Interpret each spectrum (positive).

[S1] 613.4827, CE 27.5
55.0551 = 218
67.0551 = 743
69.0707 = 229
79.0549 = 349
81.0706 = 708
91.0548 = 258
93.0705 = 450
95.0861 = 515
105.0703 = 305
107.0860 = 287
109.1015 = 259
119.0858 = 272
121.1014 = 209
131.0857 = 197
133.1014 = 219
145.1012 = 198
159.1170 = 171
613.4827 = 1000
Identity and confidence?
C39H65O5+; most likely C39H64O5 as [M+H]+. No structure assigned. (p = 0.98).
Assigned peaks: m/z 55.0551 C4H7+ | m/z 67.0551 C5H7+ | m/z 69.0707 C5H9+ | m/z 79.0549 C6H7+ | m/z 81.0706 C6H9+ | m/z 91.0548 C7H7+ | m/z 93.0705 C7H9+ | m/z 95.0861 C7H11+ | m/z 105.0703 C8H9+ | m/z 107.0860 C8H11+ | m/z 109.1015 C8H13+ | m/z 119.0858 C9H11+ | m/z 121.1014 C9H13+ | m/z 131.0857 C10H11+ | m/z 133.1014 C10H13+ | m/z 145.1012 C11H13+ | m/z 159.1170 C12H15+ | m/z 613.4827 precursor

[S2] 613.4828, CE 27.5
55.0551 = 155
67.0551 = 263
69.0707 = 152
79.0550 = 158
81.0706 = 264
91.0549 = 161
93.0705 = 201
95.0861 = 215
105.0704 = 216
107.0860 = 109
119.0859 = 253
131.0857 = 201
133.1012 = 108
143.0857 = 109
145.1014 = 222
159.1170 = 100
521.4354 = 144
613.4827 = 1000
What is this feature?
C39H65O5+; most likely C39H64O5 as [M+H]+. No structure assigned. Class: Glycerolipids. (p = 0.96).
Assigned peaks: m/z 55.0551 C4H7+ | m/z 67.0551 C5H7+ | m/z 69.0707 C5H9+ | m/z 79.0550 C6H7+ | m/z 81.0706 C6H9+ | m/z 91.0549 C7H7+ | m/z 93.0705 C7H9+ | m/z 95.0861 C7H11+ | m/z 105.0704 C8H9+ | m/z 107.0860 C8H11+ | m/z 119.0859 C9H11+ | m/z 131.0857 C10H11+ | m/z 133.1012 C10H13+ | m/z 143.0857 C11H11+ | m/z 145.1014 C11H13+ | m/z 159.1170 C12H15+ | m/z 521.4354 C36H57O2+ (C3H8O3 lost) | m/z 613.4827 precursor

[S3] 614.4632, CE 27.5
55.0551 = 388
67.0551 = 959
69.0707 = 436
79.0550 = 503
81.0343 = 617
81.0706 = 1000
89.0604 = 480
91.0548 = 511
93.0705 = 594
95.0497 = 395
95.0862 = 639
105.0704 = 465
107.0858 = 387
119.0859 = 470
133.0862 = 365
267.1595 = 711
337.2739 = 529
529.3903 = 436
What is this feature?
C34H64NO8+; most likely C34H60O8 as [M+NH4]+. No structure assigned. (p = 0.97).
Assigned peaks: m/z 55.0551 C4H7+ | m/z 67.0551 C5H7+ | m/z 69.0707 C5H9+ | m/z 79.0550 C6H7+ | m/z 81.0343 C5H5O+ | m/z 81.0706 C6H9+ | m/z 91.0548 C7H7+ | m/z 93.0705 C7H9+ | m/z 95.0497 C6H7O+ | m/z 95.0862 C7H11+ | m/z 105.0704 C8H9+ | m/z 107.0858 C8H11+ | m/z 119.0859 C9H11+ | m/z 267.1595 C15H23O4+ | m/z 337.2739 C21H37O3+ | m/z 529.3903 C33H53O5+ (CH11NO3 lost)

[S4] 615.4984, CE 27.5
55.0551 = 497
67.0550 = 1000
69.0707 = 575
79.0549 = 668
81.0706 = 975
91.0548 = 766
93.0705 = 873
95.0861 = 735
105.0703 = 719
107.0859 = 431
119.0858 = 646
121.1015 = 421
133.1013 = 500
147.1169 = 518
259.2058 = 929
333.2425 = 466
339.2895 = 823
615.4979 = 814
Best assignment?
C39H67O5+; most likely C39H66O5 as [M+H]+. No structure assigned. Class: Glycerolipids. (p = 0.92).
Assigned peaks: m/z 55.0551 C4H7+ | m/z 67.0550 C5H7+ | m/z 69.0707 C5H9+ | m/z 79.0549 C6H7+ | m/z 81.0706 C6H9+ | m/z 91.0548 C7H7+ | m/z 93.0705 C7H9+ | m/z 95.0861 C7H11+ | m/z 105.0703 C8H9+ | m/z 107.0859 C8H11+ | m/z 119.0858 C9H11+ | m/z 121.1015 C9H13+ | m/z 133.1013 C10H13+ | m/z 147.1169 C11H15+ | m/z 259.2058 C18H27O+ | m/z 333.2425 C21H33O3+ | m/z 339.2895 C21H39O3+ | m/z 615.4979 precursor

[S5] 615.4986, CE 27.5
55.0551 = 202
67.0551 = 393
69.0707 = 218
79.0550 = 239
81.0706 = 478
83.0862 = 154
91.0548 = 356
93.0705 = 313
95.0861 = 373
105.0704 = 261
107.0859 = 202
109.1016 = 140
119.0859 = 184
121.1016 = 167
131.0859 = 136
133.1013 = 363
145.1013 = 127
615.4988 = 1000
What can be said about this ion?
C39H67O5+; most likely C39H66O5 as [M+H]+. No structure assigned. (p = 0.93).
Assigned peaks: m/z 55.0551 C4H7+ | m/z 67.0551 C5H7+ | m/z 69.0707 C5H9+ | m/z 79.0550 C6H7+ | m/z 81.0706 C6H9+ | m/z 83.0862 C6H11+ | m/z 91.0548 C7H7+ | m/z 93.0705 C7H9+ | m/z 95.0861 C7H11+ | m/z 105.0704 C8H9+ | m/z 107.0859 C8H11+ | m/z 109.1016 C8H13+ | m/z 119.0859 C9H11+ | m/z 121.1016 C9H13+ | m/z 131.0859 C10H11+ | m/z 133.1013 C10H13+ | m/z 145.1013 C11H13+ | m/z 615.4988 precursor

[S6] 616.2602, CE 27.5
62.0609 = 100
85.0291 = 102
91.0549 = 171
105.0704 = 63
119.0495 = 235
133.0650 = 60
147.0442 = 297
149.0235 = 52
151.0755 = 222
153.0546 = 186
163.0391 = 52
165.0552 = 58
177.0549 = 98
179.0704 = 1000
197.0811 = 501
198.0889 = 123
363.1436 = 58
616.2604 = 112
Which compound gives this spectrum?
Ion formula C28H42NO14+; adduct and structure open. (p = 0.95).
Assigned peaks: m/z 62.0609 C2H8NO+ | m/z 85.0291 C4H5O2+ | m/z 91.0549 C7H7+ | m/z 105.0704 C8H9+ | m/z 119.0495 C8H7O+ | m/z 133.0650 C9H9O+ | m/z 147.0442 C9H7O2+ | m/z 149.0235 C8H5O3+ | m/z 151.0755 C9H11O2+ | m/z 153.0546 C8H9O3+ | m/z 163.0391 C9H7O3+ | m/z 165.0552 C9H9O3+ | m/z 177.0549 C10H9O3+ | m/z 179.0704 C10H11O3+ | m/z 197.0811 C10H13O4+ | m/z 198.0889 C10H14O4+• | m/z 363.1436 C19H23O7+ | m/z 616.2604 precursor

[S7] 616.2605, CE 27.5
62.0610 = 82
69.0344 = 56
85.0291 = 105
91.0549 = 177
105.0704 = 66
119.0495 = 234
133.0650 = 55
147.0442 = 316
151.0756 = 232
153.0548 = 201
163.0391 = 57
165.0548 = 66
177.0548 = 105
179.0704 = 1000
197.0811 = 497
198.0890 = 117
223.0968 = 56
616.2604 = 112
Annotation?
Ion formula C28H42NO14+; adduct and structure open. (p = 0.95).
Assigned peaks: m/z 62.0610 C2H8NO+ | m/z 69.0344 C4H5O+ | m/z 85.0291 C4H5O2+ | m/z 91.0549 C7H7+ | m/z 105.0704 C8H9+ | m/z 119.0495 C8H7O+ | m/z 133.0650 C9H9O+ | m/z 147.0442 C9H7O2+ | m/z 151.0756 C9H11O2+ | m/z 153.0548 C8H9O3+ | m/z 163.0391 C9H7O3+ | m/z 165.0548 C9H9O3+ | m/z 177.0548 C10H9O3+ | m/z 179.0704 C10H11O3+ | m/z 197.0811 C10H13O4+ | m/z 198.0890 C10H14O4+• | m/z 223.0968 C12H15O4+ | m/z 616.2604 precursor

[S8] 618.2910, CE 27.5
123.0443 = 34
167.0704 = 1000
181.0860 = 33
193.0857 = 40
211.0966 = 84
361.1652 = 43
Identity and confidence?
C32H44NO11+; most likely C32H40O11 as [M+NH4]+. No structure assigned. (p = 0.96).
Assigned peaks: m/z 167.0704 C9H11O3+ | m/z 193.0857 C11H13O3+ | m/z 211.0966 C11H15O4+ | m/z 361.1652 C20H25O6+

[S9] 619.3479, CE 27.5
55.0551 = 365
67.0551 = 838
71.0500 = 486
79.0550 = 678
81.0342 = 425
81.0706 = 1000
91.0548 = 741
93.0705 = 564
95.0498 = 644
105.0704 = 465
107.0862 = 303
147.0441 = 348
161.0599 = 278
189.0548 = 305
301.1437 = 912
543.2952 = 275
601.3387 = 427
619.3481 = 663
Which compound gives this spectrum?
Ion formula C34H51O10+; adduct and structure open. (p = 0.98).
Assigned peaks: m/z 55.0551 C4H7+ | m/z 67.0551 C5H7+ | m/z 71.0500 C4H7O+ | m/z 79.0550 C6H7+ | m/z 81.0342 C5H5O+ | m/z 81.0706 C6H9+ | m/z 91.0548 C7H7+ | m/z 93.0705 C7H9+ | m/z 95.0498 C6H7O+ | m/z 105.0704 C8H9+ | m/z 107.0862 C8H11+ | m/z 147.0441 C9H7O2+ | m/z 161.0599 C10H9O2+ | m/z 189.0548 C11H9O3+ | m/z 301.1437 C18H21O4+ | m/z 543.2952 C31H43O8+ (C3H8O2 lost) | m/z 601.3387 C34H49O9+ (H2O lost) | m/z 619.3481 precursor

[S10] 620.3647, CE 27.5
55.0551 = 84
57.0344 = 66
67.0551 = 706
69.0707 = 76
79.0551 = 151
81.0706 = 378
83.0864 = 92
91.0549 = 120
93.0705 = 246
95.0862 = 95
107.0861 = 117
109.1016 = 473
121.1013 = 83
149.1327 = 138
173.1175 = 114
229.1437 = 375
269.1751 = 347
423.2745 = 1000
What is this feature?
C30H54NO12+; most likely C30H50O12 as [M+NH4]+. No structure assigned. (p = 0.98).
Assigned peaks: m/z 55.0551 C4H7+ | m/z 57.0344 C3H5O+ | m/z 67.0551 C5H7+ | m/z 69.0707 C5H9+ | m/z 79.0551 C6H7+ | m/z 81.0706 C6H9+ | m/z 83.0864 C6H11+ | m/z 91.0549 C7H7+ | m/z 93.0705 C7H9+ | m/z 95.0862 C7H11+ | m/z 107.0861 C8H11+ | m/z 109.1016 C8H13+ | m/z 121.1013 C9H13+ | m/z 149.1327 C11H17+ | m/z 173.1175 C9H17O3+ | m/z 229.1437 C12H21O4+ | m/z 269.1751 C15H25O4+ | m/z 423.2745 C24H39O6+

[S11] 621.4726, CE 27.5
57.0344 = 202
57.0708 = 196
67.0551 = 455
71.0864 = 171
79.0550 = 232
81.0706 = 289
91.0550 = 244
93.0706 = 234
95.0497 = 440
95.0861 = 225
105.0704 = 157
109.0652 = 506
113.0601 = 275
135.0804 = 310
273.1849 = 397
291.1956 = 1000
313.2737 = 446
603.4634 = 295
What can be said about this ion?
Ion formula C37H65O7+; adduct and structure open. (p = 0.93).
Assigned peaks: m/z 57.0344 C3H5O+ | m/z 57.0708 C4H9+ | m/z 67.0551 C5H7+ | m/z 71.0864 C5H11+ | m/z 79.0550 C6H7+ | m/z 81.0706 C6H9+ | m/z 91.0550 C7H7+ | m/z 93.0706 C7H9+ | m/z 95.0497 C6H7O+ | m/z 95.0861 C7H11+ | m/z 105.0704 C8H9+ | m/z 109.0652 C7H9O+ | m/z 113.0601 C6H9O2+ | m/z 135.0804 C9H11O+ | m/z 273.1849 C18H25O2+ | m/z 291.1956 C18H27O3+ | m/z 313.2737 C19H37O3+ | m/z 603.4634 C37H63O6+ (H2O lost)

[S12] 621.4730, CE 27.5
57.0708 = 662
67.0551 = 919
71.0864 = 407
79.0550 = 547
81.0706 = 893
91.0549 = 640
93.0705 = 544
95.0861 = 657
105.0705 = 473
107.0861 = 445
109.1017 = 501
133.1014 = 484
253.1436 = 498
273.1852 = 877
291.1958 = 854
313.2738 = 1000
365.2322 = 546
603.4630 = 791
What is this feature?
Ion formula C37H65O7+; adduct and structure open. (p = 0.94).
Assigned peaks: m/z 57.0708 C4H9+ | m/z 67.0551 C5H7+ | m/z 71.0864 C5H11+ | m/z 79.0550 C6H7+ | m/z 81.0706 C6H9+ | m/z 91.0549 C7H7+ | m/z 93.0705 C7H9+ | m/z 95.0861 C7H11+ | m/z 105.0705 C8H9+ | m/z 107.0861 C8H11+ | m/z 109.1017 C8H13+ | m/z 133.1014 C10H13+ | m/z 253.1436 C14H21O4+ | m/z 273.1852 C18H25O2+ | m/z 291.1958 C18H27O3+ | m/z 313.2738 C19H37O3+ | m/z 365.2322 C21H33O5+ | m/z 603.4630 C37H63O6+ (H2O lost)

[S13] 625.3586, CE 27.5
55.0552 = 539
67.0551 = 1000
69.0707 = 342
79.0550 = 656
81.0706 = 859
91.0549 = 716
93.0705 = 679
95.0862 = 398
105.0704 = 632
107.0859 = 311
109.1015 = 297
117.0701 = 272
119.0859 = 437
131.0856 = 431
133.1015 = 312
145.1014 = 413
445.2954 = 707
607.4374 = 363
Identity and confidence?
Ion formula C33H53O11+; adduct and structure open. (p = 0.99).
Assigned peaks: m/z 55.0552 C4H7+ | m/z 67.0551 C5H7+ | m/z 69.0707 C5H9+ | m/z 79.0550 C6H7+ | m/z 81.0706 C6H9+ | m/z 91.0549 C7H7+ | m/z 93.0705 C7H9+ | m/z 95.0862 C7H11+ | m/z 105.0704 C8H9+ | m/z 107.0859 C8H11+ | m/z 109.1015 C8H13+ | m/z 117.0701 C9H9+ | m/z 119.0859 C9H11+ | m/z 131.0856 C10H11+ | m/z 133.1015 C10H13+ | m/z 145.1014 C11H13+ | m/z 445.2954 C27H41O5+

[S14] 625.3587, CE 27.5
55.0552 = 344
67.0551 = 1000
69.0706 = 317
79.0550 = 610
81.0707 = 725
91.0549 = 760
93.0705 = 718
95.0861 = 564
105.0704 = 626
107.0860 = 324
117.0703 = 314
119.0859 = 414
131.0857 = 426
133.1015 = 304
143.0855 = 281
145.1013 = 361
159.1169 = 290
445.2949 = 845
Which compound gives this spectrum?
Ion formula C33H53O11+; adduct and structure open. (p = 0.99).
Assigned peaks: m/z 55.0552 C4H7+ | m/z 67.0551 C5H7+ | m/z 69.0706 C5H9+ | m/z 79.0550 C6H7+ | m/z 81.0707 C6H9+ | m/z 91.0549 C7H7+ | m/z 93.0705 C7H9+ | m/z 95.0861 C7H11+ | m/z 105.0704 C8H9+ | m/z 107.0860 C8H11+ | m/z 117.0703 C9H9+ | m/z 119.0859 C9H11+ | m/z 131.0857 C10H11+ | m/z 133.1015 C10H13+ | m/z 143.0855 C11H11+ | m/z 145.1013 C11H13+ | m/z 159.1169 C12H15+ | m/z 445.2949 C27H41O5+

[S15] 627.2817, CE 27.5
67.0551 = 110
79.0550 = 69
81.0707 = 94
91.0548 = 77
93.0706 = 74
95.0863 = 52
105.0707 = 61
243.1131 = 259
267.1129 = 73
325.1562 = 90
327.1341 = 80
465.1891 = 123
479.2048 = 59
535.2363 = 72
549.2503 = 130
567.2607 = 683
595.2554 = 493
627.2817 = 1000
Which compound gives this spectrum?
C35H39N4O7+; most likely C35H38N4O7 as [M+H]+. No structure assigned. Class: Tetrapyrroles and derivatives. (p = 0.95).
Assigned peaks: m/z 67.0551 C5H7+ | m/z 79.0550 C6H7+ | m/z 81.0707 C6H9+ | m/z 91.0548 C7H7+ | m/z 93.0706 C7H9+ | m/z 95.0863 C7H11+ | m/z 105.0707 C8H9+ | m/z 243.1131 C14H15N2O2+ | m/z 267.1129 C16H15N2O2+ | m/z 325.1562 C19H21N2O3+ | m/z 327.1341 C18H19N2O4+ | m/z 465.1891 C25H27N3O6+• | m/z 549.2503 C33H33N4O4+ (C2H6O3 lost) | m/z 567.2607 C33H35N4O5+ (C2H4O2 lost) | m/z 595.2554 C34H35N4O6+ (CH4O lost) | m/z 627.2817 precursor
Chance of each structure for C35H38N4O7 [M+H]+: C=CC1=C(C)C(=CC2=NC(=C3c4[nH]c(Cc5[nH]c(C=O)c(C)c5CC)c(C)c4C(=O)C3C(=O)OC)C(CCC(=O)O)C2C)NC1=O: 0.11 | not listed: 0.89

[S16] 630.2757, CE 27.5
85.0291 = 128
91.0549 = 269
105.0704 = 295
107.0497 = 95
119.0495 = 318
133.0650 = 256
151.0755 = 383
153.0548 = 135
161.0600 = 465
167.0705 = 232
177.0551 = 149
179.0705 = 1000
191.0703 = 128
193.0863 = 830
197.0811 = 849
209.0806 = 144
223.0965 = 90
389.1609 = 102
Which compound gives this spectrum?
C29H44NO14+; most likely C29H40O14 as [M+NH4]+. No structure assigned. (p = 1.00).
Assigned peaks: m/z 85.0291 C4H5O2+ | m/z 91.0549 C7H7+ | m/z 105.0704 C8H9+ | m/z 107.0497 C7H7O+ | m/z 119.0495 C8H7O+ | m/z 133.0650 C9H9O+ | m/z 151.0755 C9H11O2+ | m/z 153.0548 C8H9O3+ | m/z 161.0600 C10H9O2+ | m/z 167.0705 C9H11O3+ | m/z 177.0551 C10H9O3+ | m/z 179.0705 C10H11O3+ | m/z 191.0703 C11H11O3+ | m/z 193.0863 C11H13O3+ | m/z 197.0811 C10H13O4+ | m/z 209.0806 C11H13O4+ | m/z 223.0965 C12H15O4+ | m/z 389.1609 C21H25O7+

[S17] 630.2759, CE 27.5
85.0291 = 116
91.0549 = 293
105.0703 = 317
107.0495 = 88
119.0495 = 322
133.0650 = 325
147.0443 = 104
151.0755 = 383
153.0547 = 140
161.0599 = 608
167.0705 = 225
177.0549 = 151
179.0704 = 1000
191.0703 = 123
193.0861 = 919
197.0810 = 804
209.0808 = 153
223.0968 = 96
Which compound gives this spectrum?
C29H44NO14+; most likely C29H40O14 as [M+NH4]+. No structure assigned. (p = 1.00).
Assigned peaks: m/z 85.0291 C4H5O2+ | m/z 91.0549 C7H7+ | m/z 105.0703 C8H9+ | m/z 107.0495 C7H7O+ | m/z 119.0495 C8H7O+ | m/z 133.0650 C9H9O+ | m/z 147.0443 C9H7O2+ | m/z 151.0755 C9H11O2+ | m/z 153.0547 C8H9O3+ | m/z 161.0599 C10H9O2+ | m/z 167.0705 C9H11O3+ | m/z 177.0549 C10H9O3+ | m/z 179.0704 C10H11O3+ | m/z 191.0703 C11H11O3+ | m/z 193.0861 C11H13O3+ | m/z 197.0810 C10H13O4+ | m/z 209.0808 C11H13O4+ | m/z 223.0968 C12H15O4+

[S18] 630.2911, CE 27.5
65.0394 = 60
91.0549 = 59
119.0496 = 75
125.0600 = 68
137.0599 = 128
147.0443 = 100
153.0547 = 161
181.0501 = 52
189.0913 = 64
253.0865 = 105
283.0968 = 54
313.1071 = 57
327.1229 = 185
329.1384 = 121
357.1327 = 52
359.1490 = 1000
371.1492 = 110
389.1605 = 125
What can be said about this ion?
C33H44NO11+; most likely C33H40O11 as [M+NH4]+. No structure assigned. (p = 0.95).
Assigned peaks: m/z 65.0394 C5H5+ | m/z 91.0549 C7H7+ | m/z 119.0496 C8H7O+ | m/z 125.0600 C7H9O2+ | m/z 137.0599 C8H9O2+ | m/z 147.0443 C9H7O2+ | m/z 153.0547 C8H9O3+ | m/z 181.0501 C9H9O4+ | m/z 189.0913 C12H13O2+ | m/z 253.0865 C16H13O3+ | m/z 283.0968 C17H15O4+ | m/z 313.1071 C18H17O5+ | m/z 327.1229 C19H19O5+ | m/z 329.1384 C19H21O5+ | m/z 357.1327 C20H21O6+ | m/z 359.1490 C20H23O6+ | m/z 371.1492 C21H23O6+ | m/z 389.1605 C21H25O7+

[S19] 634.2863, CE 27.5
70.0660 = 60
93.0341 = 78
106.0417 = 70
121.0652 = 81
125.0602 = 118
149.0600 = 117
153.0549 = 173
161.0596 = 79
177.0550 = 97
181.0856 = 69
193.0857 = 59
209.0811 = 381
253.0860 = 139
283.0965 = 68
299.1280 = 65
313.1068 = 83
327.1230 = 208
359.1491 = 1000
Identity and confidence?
C32H44NO12+; most likely C32H40O12 as [M+NH4]+. No structure assigned. (p = 0.98).
Assigned peaks: m/z 93.0341 C6H5O+ | m/z 121.0652 C8H9O+ | m/z 125.0602 C7H9O2+ | m/z 149.0600 C9H9O2+ | m/z 153.0549 C8H9O3+ | m/z 161.0596 C10H9O2+ | m/z 177.0550 C10H9O3+ | m/z 181.0856 C10H13O3+ | m/z 193.0857 C11H13O3+ | m/z 209.0811 C11H13O4+ | m/z 253.0860 C16H13O3+ | m/z 283.0965 C17H15O4+ | m/z 299.1280 C18H19O4+ | m/z 313.1068 C18H17O5+ | m/z 327.1230 C19H19O5+ | m/z 359.1491 C20H23O6+
Chance of each structure for C32H40O12 [M+NH4]+: COc1cc(C(O)C(CO)Oc2c(OC)cc(C3Oc4c(OC)cc(CCCO)cc4C3CO)cc2OC)cc(OC)c1O (in silico): 0.15 | not listed: 0.85

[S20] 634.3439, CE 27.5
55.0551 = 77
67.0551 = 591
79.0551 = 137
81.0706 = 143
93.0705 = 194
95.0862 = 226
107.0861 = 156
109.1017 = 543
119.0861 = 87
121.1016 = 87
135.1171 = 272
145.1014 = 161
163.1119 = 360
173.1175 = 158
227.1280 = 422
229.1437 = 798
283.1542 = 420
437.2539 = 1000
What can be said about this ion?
C30H52NO13+; most likely C30H48O13 as [M+NH4]+. No structure assigned. (p = 0.99).
Assigned peaks: m/z 55.0551 C4H7+ | m/z 67.0551 C5H7+ | m/z 79.0551 C6H7+ | m/z 81.0706 C6H9+ | m/z 93.0705 C7H9+ | m/z 95.0862 C7H11+ | m/z 107.0861 C8H11+ | m/z 109.1017 C8H13+ | m/z 119.0861 C9H11+ | m/z 121.1016 C9H13+ | m/z 135.1171 C10H15+ | m/z 145.1014 C11H13+ | m/z 163.1119 C11H15O+ | m/z 173.1175 C9H17O3+ | m/z 227.1280 C12H19O4+ | m/z 229.1437 C12H21O4+ | m/z 283.1542 C15H23O5+ | m/z 437.2539 C24H37O7+

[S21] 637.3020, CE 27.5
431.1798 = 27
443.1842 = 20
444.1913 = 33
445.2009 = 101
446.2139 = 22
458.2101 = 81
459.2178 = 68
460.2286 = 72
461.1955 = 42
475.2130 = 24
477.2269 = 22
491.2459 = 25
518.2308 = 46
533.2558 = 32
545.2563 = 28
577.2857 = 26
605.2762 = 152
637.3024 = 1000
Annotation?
C37H41N4O6+; most likely C37H40N4O6 as [M+H]+. No structure assigned. Class: Tetrapyrroles and derivatives. (p = 0.92).
Assigned peaks: m/z 431.1798 C34H23+ | m/z 443.1842 C26H25N3O4+• | m/z 444.1913 C26H26N3O4+ | m/z 445.2009 C28H29O5+ | m/z 460.2286 C32H30NO2+ | m/z 461.1955 C28H29O6+ | m/z 477.2269 C29H33O6+ | m/z 491.2459 C31H31N4O2+ | m/z 518.2308 C29H32N3O6+ | m/z 533.2558 C33H33N4O3+ | m/z 545.2563 C34H33N4O3+ (C3H8O3 lost) | m/z 605.2762 C36H37N4O5+ (CH4O lost) | m/z 637.3024 precursor
Chance of each structure for C37H40N4O6 [M+H]+: C=CC1=C(C)C2=CC3=NC(=C(CC(=O)OC)C4=NC(=CC5=NC(=CC1=N2)C(C)=C5CC)C(C)=C4C(=O)OC)C(CCC(=O)OC)C3C: 0.17 | C=Cc1c2[nH]c(c1C)C=C1NC(=C3c4[nH]c(c(C)c4C(=O)C3C(=O)OC)C=c3[nH]c(c(C=O)c3CC)=C2)C(CCC(=O)OCC)C1C: 0.09 | not listed: 0.74

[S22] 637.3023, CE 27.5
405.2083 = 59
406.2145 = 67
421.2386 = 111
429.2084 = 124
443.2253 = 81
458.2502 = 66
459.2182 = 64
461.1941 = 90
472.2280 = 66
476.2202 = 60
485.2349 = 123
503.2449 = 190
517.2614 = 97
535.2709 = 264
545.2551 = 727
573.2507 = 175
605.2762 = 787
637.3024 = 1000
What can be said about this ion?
C37H41N4O6+; most likely C37H40N4O6 as [M+H]+. No structure assigned. Class: Tetrapyrroles and derivatives. (p = 0.97).
Assigned peaks: m/z 405.2083 C27H25N4+ | m/z 429.2084 C29H25N4+ | m/z 443.2253 C32H29NO+• | m/z 461.1941 C26H27N3O5+• | m/z 472.2280 C33H30NO2+ | m/z 485.2349 C32H29N4O+ | m/z 517.2614 C33H33N4O2+ | m/z 535.2709 C33H35N4O3+ | m/z 545.2551 C34H33N4O3+ (C3H8O3 lost) | m/z 573.2507 C35H33N4O4+ (C2H8O2 lost) | m/z 605.2762 C36H37N4O5+ (CH4O lost) | m/z 637.3024 precursor
Chance of each structure for C37H40N4O6 [M+H]+: C=Cc1c(C)c2cc3[nH]c(cc4nc(c(CC(=O)OC)c5nc(cc1[nH]2)C(C)=C5C(=O)OC)C(CCC(=O)OC)C4C)c(C)c3C=C: 0.23 | not listed: 0.77

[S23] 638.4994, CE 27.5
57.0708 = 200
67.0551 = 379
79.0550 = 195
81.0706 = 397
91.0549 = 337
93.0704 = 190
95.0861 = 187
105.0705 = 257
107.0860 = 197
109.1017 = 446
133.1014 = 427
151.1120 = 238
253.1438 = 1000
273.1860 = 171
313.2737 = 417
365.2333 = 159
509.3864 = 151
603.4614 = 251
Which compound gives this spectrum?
C37H68NO7+; most likely C37H64O7 as [M+NH4]+. No structure assigned. (p = 0.97).
Assigned peaks: m/z 57.0708 C4H9+ | m/z 67.0551 C5H7+ | m/z 79.0550 C6H7+ | m/z 81.0706 C6H9+ | m/z 91.0549 C7H7+ | m/z 93.0704 C7H9+ | m/z 95.0861 C7H11+ | m/z 105.0705 C8H9+ | m/z 107.0860 C8H11+ | m/z 109.1017 C8H13+ | m/z 133.1014 C10H13+ | m/z 151.1120 C10H15O+ | m/z 253.1438 C14H21O4+ | m/z 273.1860 C18H25O2+ | m/z 313.2737 C19H37O3+ | m/z 365.2333 C21H33O5+ | m/z 603.4614 C37H63O6+ (H2O + NH3 lost)

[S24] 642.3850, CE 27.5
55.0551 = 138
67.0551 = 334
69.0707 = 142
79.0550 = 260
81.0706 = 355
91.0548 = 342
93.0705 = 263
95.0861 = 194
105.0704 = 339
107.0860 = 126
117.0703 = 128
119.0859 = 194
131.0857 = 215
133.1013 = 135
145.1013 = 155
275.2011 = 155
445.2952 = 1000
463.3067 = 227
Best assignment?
C33H56NO11+; most likely C33H52O11 as [M+NH4]+. No structure assigned. (p = 0.92).
Assigned peaks: m/z 55.0551 C4H7+ | m/z 67.0551 C5H7+ | m/z 69.0707 C5H9+ | m/z 79.0550 C6H7+ | m/z 81.0706 C6H9+ | m/z 91.0548 C7H7+ | m/z 93.0705 C7H9+ | m/z 95.0861 C7H11+ | m/z 105.0704 C8H9+ | m/z 107.0860 C8H11+ | m/z 117.0703 C9H9+ | m/z 119.0859 C9H11+ | m/z 131.0857 C10H11+ | m/z 133.1013 C10H13+ | m/z 145.1013 C11H13+ | m/z 275.2011 C18H27O2+ | m/z 445.2952 C27H41O5+ | m/z 463.3067 C27H43O6+

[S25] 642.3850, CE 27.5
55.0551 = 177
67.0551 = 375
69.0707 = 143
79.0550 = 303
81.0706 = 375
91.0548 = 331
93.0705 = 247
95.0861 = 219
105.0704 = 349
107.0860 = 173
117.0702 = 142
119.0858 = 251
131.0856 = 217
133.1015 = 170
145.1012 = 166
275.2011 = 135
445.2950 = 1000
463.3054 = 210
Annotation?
C33H56NO11+; most likely C33H52O11 as [M+NH4]+. No structure assigned. (p = 0.92).
Assigned peaks: m/z 55.0551 C4H7+ | m/z 67.0551 C5H7+ | m/z 69.0707 C5H9+ | m/z 79.0550 C6H7+ | m/z 81.0706 C6H9+ | m/z 91.0548 C7H7+ | m/z 93.0705 C7H9+ | m/z 95.0861 C7H11+ | m/z 105.0704 C8H9+ | m/z 107.0860 C8H11+ | m/z 117.0702 C9H9+ | m/z 119.0858 C9H11+ | m/z 131.0856 C10H11+ | m/z 133.1015 C10H13+ | m/z 145.1012 C11H13+ | m/z 275.2011 C18H27O2+ | m/z 445.2950 C27H41O5+ | m/z 463.3054 C27H43O6+

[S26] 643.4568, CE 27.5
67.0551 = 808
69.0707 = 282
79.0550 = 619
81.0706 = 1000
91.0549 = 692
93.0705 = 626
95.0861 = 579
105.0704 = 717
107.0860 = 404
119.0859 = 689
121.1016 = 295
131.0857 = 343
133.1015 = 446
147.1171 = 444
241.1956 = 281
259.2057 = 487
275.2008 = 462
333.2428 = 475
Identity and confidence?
Ion formula C39H63O7+; adduct and structure open. (p = 0.97).
Assigned peaks: m/z 67.0551 C5H7+ | m/z 69.0707 C5H9+ | m/z 79.0550 C6H7+ | m/z 81.0706 C6H9+ | m/z 91.0549 C7H7+ | m/z 93.0705 C7H9+ | m/z 95.0861 C7H11+ | m/z 105.0704 C8H9+ | m/z 107.0860 C8H11+ | m/z 119.0859 C9H11+ | m/z 121.1016 C9H13+ | m/z 131.0857 C10H11+ | m/z 133.1015 C10H13+ | m/z 147.1171 C11H15+ | m/z 241.1956 C18H25+ | m/z 259.2057 C18H27O+ | m/z 275.2008 C18H27O2+ | m/z 333.2428 C21H33O3+

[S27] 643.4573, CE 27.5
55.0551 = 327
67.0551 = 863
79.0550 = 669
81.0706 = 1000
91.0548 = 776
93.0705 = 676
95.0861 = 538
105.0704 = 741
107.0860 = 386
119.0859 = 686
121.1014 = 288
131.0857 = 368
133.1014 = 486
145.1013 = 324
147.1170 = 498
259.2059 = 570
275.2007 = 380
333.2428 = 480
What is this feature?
Ion formula C39H63O7+; adduct and structure open. (p = 0.97).
Assigned peaks: m/z 55.0551 C4H7+ | m/z 67.0551 C5H7+ | m/z 79.0550 C6H7+ | m/z 81.0706 C6H9+ | m/z 91.0548 C7H7+ | m/z 93.0705 C7H9+ | m/z 95.0861 C7H11+ | m/z 105.0704 C8H9+ | m/z 107.0860 C8H11+ | m/z 119.0859 C9H11+ | m/z 121.1014 C9H13+ | m/z 131.0857 C10H11+ | m/z 133.1014 C10H13+ | m/z 145.1013 C11H13+ | m/z 147.1170 C11H15+ | m/z 259.2059 C18H27O+ | m/z 275.2007 C18H27O2+ | m/z 333.2428 C21H33O3+

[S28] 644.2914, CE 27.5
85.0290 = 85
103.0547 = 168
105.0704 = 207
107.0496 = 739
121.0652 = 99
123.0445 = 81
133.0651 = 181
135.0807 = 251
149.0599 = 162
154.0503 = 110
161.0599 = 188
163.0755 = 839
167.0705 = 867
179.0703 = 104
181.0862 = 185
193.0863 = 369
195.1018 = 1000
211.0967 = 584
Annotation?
C30H46NO14+; most likely C30H42O14 as [M+NH4]+. No structure assigned. (p = 0.94).
Assigned peaks: m/z 85.0290 C4H5O2+ | m/z 103.0547 C8H7+ | m/z 105.0704 C8H9+ | m/z 107.0496 C7H7O+ | m/z 121.0652 C8H9O+ | m/z 123.0445 C7H7O2+ | m/z 133.0651 C9H9O+ | m/z 135.0807 C9H11O+ | m/z 149.0599 C9H9O2+ | m/z 154.0503 C7H8NO3+ | m/z 161.0599 C10H9O2+ | m/z 163.0755 C10H11O2+ | m/z 167.0705 C9H11O3+ | m/z 179.0703 C10H11O3+ | m/z 181.0862 C10H13O3+ | m/z 193.0863 C11H13O3+ | m/z 195.1018 C11H15O3+ | m/z 211.0967 C11H15O4+

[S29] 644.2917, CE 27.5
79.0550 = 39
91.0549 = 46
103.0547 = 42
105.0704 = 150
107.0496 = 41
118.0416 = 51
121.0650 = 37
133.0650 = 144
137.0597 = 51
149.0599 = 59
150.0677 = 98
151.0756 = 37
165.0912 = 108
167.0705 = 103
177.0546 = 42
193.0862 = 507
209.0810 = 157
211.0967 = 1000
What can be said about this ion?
C30H46NO14+; most likely C30H42O14 as [M+NH4]+. No structure assigned. (p = 1.00).
Assigned peaks: m/z 91.0549 C7H7+ | m/z 103.0547 C8H7+ | m/z 105.0704 C8H9+ | m/z 107.0496 C7H7O+ | m/z 133.0650 C9H9O+ | m/z 137.0597 C8H9O2+ | m/z 149.0599 C9H9O2+ | m/z 165.0912 C10H13O2+ | m/z 167.0705 C9H11O3+ | m/z 177.0546 C10H9O3+ | m/z 193.0862 C11H13O3+ | m/z 209.0810 C11H13O4+ | m/z 211.0967 C11H15O4+

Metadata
Species named by the depositors: Saraca dives
Mass spectrometer: Q Exactive
Study: Reference metabolome of Saraca dives, several tissues, redundant spectra removed
